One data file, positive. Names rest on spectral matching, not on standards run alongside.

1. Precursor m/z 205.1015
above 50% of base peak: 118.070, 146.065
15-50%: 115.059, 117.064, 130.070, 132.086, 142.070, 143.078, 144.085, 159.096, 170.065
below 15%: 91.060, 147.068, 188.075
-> Best formula C8H16N2O2S as [M+H]+; not identified further. Retention 99 s.
Peak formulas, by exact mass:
  m/z 188.075 C8H14NO2S+
  m/z 170.065 C8H12NOS+
  m/z 159.096 C7H15N2S+
  m/z 146.065 C6H12NOS+
  m/z 144.085 C7H14NS+
  m/z 142.070 C7H12NS+
  m/z 132.086 C6H14NS+
  m/z 130.070 C6H12NS+
  m/z 118.070 C5H12NS+
  m/z 115.059 C6H11S+

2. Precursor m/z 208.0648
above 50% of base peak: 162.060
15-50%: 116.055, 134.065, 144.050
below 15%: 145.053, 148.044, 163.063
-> Composition C7H14NO4S+; not identified further. Likely class: Carboxylic acids and derivatives. (p = 0.92). Retention 161 s.
Peak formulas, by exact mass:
  m/z 162.060 C6H12NO2S+
  m/z 148.044 C5H10NO2S+
  m/z 144.050 C6H10NOS+
  m/z 134.065 C5H12NOS+
  m/z 116.055 C5H10NS+

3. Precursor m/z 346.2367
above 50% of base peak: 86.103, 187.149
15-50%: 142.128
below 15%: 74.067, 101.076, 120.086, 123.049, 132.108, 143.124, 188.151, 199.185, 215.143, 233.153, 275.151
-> Ion C16H32N3O5+, likely [M+H]+ of C16H31N3O5; structure open. (p = 0.94). Retention 201 s.
Peak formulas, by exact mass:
  m/z 187.149 C14H19+

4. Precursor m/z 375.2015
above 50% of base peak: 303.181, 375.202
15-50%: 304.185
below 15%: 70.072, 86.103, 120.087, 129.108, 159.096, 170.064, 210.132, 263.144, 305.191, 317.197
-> Ion C16H32NaO8+, likely [M+Na]+ of C16H32O8; structure open. (p = 0.94). Retention 236 s.
Candidates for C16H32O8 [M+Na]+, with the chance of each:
  0.10 CCCOCCOCCOCCOCCOCCOCCC(=O)O
  0.08 CC(C)OCCOCCOCCOCCOCCOCCC(=O)O
  0.82 something else

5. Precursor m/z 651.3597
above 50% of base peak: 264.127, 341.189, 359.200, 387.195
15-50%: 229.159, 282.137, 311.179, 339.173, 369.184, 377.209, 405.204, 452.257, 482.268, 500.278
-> Ion C32H51N4O10+, likely [M+H]+ of C32H50N4O10; structure open. Likely class: Carboxylic acids and derivatives. (p = 0.94). Retention 240 s.
Peak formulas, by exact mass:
  m/z 500.278 C27H38N3O6+
  m/z 405.204 C21H29N2O6+
  m/z 387.195 C21H27N2O5+
  m/z 377.209 C20H29N2O5+
  m/z 369.184 C21H25N2O4+
  m/z 359.200 C20H27N2O4+
  m/z 339.173 C20H23N2O3+
  m/z 282.137 C14H20NO5+
Candidates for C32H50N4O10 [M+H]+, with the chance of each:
  0.18 CC(C)CC(NC(=O)C(Cc1ccccc1)NCC(=O)C(O)C(O)C(O)CO)C(=O)NC(CC(C)C)C(=O)N1CCCC1C(=O)O (in silico)
  0.82 something else

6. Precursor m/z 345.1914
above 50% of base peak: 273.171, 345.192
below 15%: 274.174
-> Ion C15H30NaO7+, likely [M+Na]+ of C15H30O7; structure open. (p = 0.98). Retention 246 s.
Candidates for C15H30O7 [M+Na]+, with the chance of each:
  0.22 CC(O)COC(C)COC(C)COC(C)COCCC(=O)O
  0.12 CC(O)COC(C)COC(C)COC(C)COC(C)C(=O)O (in silico)
  0.07 CCCCOCCOCCOCCOCCOCCC(=O)O
  0.59 something else

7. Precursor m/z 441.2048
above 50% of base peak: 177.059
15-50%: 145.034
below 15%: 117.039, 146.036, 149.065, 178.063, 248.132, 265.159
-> Level 2: Diferuloyl putrescine | C24H28N2O6 | [M+H]+ | COc1cc(C=CC(=O)NCCCCNC(=O)C=Cc2ccc(O)c(OC)c2)ccc1O. Retention 261 s.
Peak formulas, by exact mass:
  m/z 265.159 C19H21O+

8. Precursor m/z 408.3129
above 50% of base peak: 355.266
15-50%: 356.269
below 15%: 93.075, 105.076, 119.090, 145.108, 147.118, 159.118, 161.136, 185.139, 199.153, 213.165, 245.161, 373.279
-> Ion C24H42NO4+, likely [M+NH4]+ of C24H38O4; structure open. (p = 0.90). Retention 289 s.
Peak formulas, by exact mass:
  m/z 373.279 C24H37O3+
  m/z 355.266 C24H35O2+
  m/z 213.165 C16H21+
  m/z 159.118 C12H15+
  m/z 147.118 C11H15+
Candidates, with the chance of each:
  0.14 7alpha-hydroxy-3-oxo-5beta-cholan-24-oate, CC(CCC(=O)O)C1CCC2C3C(O)CC4CC(=O)CCC4(C)C3CCC12C as [M+NH4]+
  0.11 CC(CCC(=O)O)C1CCC2C3C(O)CC4CC(N)CCC4(C)C3CC(O)C12C as [M+H]+
  0.09 12alpha-hydroxy-3-oxo-5beta-cholan-24-oate, CC(CCC(=O)O)C1CCC2C3CCC4CC(=O)CCC4(C)C3CC(O)C12C as [M+NH4]+
  0.07 3a,7k-chenodeoxy-cholic-acid, CC(CCC(=O)O)C1CCC2C3C(=O)CC4CC(O)CCC4(C)C3CCC12C as [M+NH4]+
  0.03 CC(CCC(=O)O)C1CCC2C3CC(=O)C4CC(O)CCC4(C)C3CCC12C as [M+NH4]+
  0.56 something else

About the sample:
Organism: Mus musculus
Instrument: impact
Preparation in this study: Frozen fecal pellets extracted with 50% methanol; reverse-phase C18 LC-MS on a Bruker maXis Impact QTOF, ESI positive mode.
Extract: 50% methanol
Time: day 17 post-infection
Material: feces
Treatment: Trypanosoma cruzi infection (CL+Luc)
Health: Chagas disease (infected)
Method: LC-MS C18 positive ESI, maXis Impact
Infection phase: post
Latitude and longitude as deposited: 32.84 N, 117.26 W
Repository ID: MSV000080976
